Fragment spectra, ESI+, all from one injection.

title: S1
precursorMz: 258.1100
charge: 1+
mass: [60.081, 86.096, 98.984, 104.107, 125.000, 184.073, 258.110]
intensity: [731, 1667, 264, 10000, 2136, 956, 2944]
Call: The ion is C8H21NO6P+. Class: Glycerophospholipids. Confidence 1.00. Eluted at 239 s.
Assigned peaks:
- 258.110 C8H21NO6P+ (precursor)
- 184.073 C5H15NO4P+ (C3H6O2 lost)
- 125.000 C2H6O4P+
- 104.107 C5H14NO+
- 86.096 C5H12N+
- 60.081 C3H10N+

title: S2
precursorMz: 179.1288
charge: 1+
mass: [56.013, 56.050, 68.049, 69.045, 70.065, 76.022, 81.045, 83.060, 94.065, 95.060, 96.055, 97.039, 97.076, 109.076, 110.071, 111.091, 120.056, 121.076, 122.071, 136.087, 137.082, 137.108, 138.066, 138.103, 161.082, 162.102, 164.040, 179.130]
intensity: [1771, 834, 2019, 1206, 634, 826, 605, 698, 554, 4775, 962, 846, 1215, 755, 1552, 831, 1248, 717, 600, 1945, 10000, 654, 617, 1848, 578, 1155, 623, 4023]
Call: The ion is C9H15N4+. Confidence 1.00. Eluted at 241 s.
Assigned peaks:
- 179.130 C9H15N4+ (precursor)
- 162.102 C9H12N3+ (NH3 lost)
- 138.103 C7H12N3+ (C2H3N lost)
- 137.108 C8H13N2+ (CH2N2 lost)
- 137.082 C6H9N4+ (C3H6 lost)
- 136.087 C7H10N3+ (C2H5N lost)
- 122.071 C6H8N3+ (C3H7N lost)
- 121.076 C7H9N2+ (C2H6N2 lost)
- 120.056 C6H6N3+ (C3H9N lost)
- 111.091 C6H11N2+ (C3H4N2 lost)
- 110.071 C5H8N3+ (C4H7N lost)
- 109.076 C6H9N2+ (C3H6N2 lost)
- 97.076 C5H9N2+ (C4H6N2 lost)
- 96.055 C4H6N3+ (C5H9N lost)
- 95.060 C5H7N2+ (C4H8N2 lost)
- 94.065 C6H8N+ (C3H7N3 lost)
- 83.060 C4H7N2+ (C5H8N2 lost)
- 81.045 C4H5N2+ (C5H10N2 lost)
- 70.065 C4H8N+
- 69.045 C3H5N2+
- 68.049 C4H6N+
- 56.050 C3H6N+

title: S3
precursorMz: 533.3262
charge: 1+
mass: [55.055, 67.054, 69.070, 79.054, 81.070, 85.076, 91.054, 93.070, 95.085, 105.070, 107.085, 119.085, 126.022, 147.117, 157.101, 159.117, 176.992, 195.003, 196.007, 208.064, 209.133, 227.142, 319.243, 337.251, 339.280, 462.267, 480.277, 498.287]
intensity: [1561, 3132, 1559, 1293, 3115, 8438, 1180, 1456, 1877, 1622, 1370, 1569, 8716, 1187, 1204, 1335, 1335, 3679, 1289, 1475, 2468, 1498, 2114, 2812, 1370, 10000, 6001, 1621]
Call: Formula C26H45NO7S, ion [M+NH4]+. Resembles Taurocholic acid (CC(CCC(=O)NCCS(=O)(=O)O)C1CCC2C3C(O)CC4CC(O)CCC4(C)C3CC(O)C12C) but not peak for peak; possibly an isomer. (Lipids and lipid-like molecules > Steroids and steroid derivatives). Eluted at 245 s.
Assigned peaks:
- 498.287 C26H44NO6S+ (H2O + NH3 lost)
- 480.277 C26H42NO5S+ (2 H2O + NH3 lost)
- 462.267 C26H40NO4S+ (H9NO3 lost)
- 227.142 C16H19O+
- 208.064 C7H14NO4S+
- 159.117 C12H15+
- 157.101 C12H13+
- 147.117 C11H15+
- 126.022 C2H8NO3S+
- 119.085 C9H11+
- 107.085 C8H11+
- 105.070 C8H9+
- 95.085 C7H11+
- 93.070 C7H9+
- 91.054 C7H7+
- 81.070 C6H9+
- 79.054 C6H7+
- 67.054 C5H7+
- 55.055 C4H7+

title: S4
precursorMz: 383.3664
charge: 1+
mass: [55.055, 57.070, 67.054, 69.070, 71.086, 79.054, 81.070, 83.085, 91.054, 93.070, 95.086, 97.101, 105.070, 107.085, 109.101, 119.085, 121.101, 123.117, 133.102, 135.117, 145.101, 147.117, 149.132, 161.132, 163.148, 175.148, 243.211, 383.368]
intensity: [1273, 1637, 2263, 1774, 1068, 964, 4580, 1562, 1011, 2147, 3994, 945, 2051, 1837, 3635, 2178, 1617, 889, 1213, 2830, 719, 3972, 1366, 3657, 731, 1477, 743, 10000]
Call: The ion is C28H47+. Class: Steroids and steroid derivatives. Confidence 1.00. Eluted at 247 s.
Chance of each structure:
- Campesterol, CC(C)C(C)CCC(C)C1CCC2C3CC=C4CC(O)CCC4(C)C3CCC12C as [M+H-H2O]+ (0.26)
- 6alpha-hydroxycampestanol, CC(C)C(C)CCC(C)C1CCC2C3CC(O)C4CC(O)CCC4(C)C3CCC12C as [M+H-2H2O]+ (0.04)
- none of these (0.70)
Assigned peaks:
- 383.368 C28H47+ (precursor)
- 243.211 C18H27+
- 175.148 C13H19+
- 163.148 C12H19+
- 161.132 C12H17+
- 149.132 C11H17+
- 147.117 C11H15+
- 145.101 C11H13+
- 135.117 C10H15+
- 133.102 C10H13+
- 123.117 C9H15+
- 121.101 C9H13+
- 119.085 C9H11+
- 109.101 C8H13+
- 107.085 C8H11+
- 105.070 C8H9+
- 97.101 C7H13+
- 95.086 C7H11+
- 93.070 C7H9+
- 91.054 C7H7+
- 83.085 C6H11+
- 81.070 C6H9+
- 79.054 C6H7+
- 71.086 C5H11+
- 69.070 C5H9+
- 67.054 C5H7+
- 57.070 C4H9+
- 55.055 C4H7+

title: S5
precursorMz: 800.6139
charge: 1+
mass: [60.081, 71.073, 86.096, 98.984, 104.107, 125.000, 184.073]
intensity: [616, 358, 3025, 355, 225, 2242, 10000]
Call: The ion is C45H87NO8P+. Class: Glycerophospholipids. Confidence 1.00. Eluted at 249 s.
Assigned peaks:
- 184.073 C5H15NO4P+
- 125.000 C2H6O4P+
- 86.096 C5H12N+
- 60.081 C3H10N+

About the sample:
Organism or sample type: Mus musculus
Mass spectrometer: Q Exactive
Setting: jejunum
Health: healthy
Method: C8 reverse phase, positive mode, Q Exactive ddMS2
Time: 12 days post infection
Material: small intestine tissue
Distance from anus: 35 cm
Treatment: uninfected control
Dataset: Mice GIMap Small-Intestine Positive
